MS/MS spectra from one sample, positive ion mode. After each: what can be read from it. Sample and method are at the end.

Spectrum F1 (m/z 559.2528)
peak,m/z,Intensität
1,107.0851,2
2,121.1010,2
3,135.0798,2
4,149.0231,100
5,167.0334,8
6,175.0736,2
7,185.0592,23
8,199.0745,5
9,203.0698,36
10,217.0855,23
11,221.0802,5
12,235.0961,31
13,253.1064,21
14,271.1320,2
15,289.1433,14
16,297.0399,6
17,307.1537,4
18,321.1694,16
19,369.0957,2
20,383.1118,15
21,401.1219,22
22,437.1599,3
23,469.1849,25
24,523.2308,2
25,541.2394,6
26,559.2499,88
Level 4: C30H39O10+. RT 5.8 min.

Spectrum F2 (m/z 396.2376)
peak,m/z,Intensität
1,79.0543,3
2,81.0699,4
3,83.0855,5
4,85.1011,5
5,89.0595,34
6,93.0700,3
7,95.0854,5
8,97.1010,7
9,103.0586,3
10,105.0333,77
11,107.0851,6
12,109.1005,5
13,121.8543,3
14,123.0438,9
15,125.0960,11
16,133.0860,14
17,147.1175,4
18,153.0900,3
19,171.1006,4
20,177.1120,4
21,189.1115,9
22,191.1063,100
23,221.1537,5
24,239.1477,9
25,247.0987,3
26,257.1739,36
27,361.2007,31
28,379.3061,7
C21H34NO6+; most likely C21H30O6 as [M+NH4]+. No structure assigned. Class: Benzene and substituted derivatives. RT 5.8 min.
Structure candidates for C21H30O6 [M+NH4]+, most likely first: CC(C)(COC(=O)CCCCCCCC(=O)O)COC(=O)c1ccccc1 (in silico), p=0.18 | none of these, p=0.82

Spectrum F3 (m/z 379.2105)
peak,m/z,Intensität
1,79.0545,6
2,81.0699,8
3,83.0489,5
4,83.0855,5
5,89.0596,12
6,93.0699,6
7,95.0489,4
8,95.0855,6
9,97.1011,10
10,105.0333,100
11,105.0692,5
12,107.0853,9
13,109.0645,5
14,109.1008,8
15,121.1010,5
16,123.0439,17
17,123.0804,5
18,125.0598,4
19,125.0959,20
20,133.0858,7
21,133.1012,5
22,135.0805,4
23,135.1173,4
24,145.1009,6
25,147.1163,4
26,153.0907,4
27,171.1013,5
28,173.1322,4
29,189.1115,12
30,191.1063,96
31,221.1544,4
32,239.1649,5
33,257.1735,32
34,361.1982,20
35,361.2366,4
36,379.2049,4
Fragments: 257.1735 C14H25O4+, 191.1063 C12H15O2+, 125.0959 C8H13O+, 105.0333 C7H5O+. Ion formula C21H31O6+; adduct and structure open. RT 5.8 min.

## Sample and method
Source given for the study: Homo sapiens
Instrument: Q Exactive
Preparation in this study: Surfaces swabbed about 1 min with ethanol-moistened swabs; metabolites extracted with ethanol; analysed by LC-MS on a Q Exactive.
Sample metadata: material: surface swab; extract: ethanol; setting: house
Dataset: Homechem LCMS data
MassIVE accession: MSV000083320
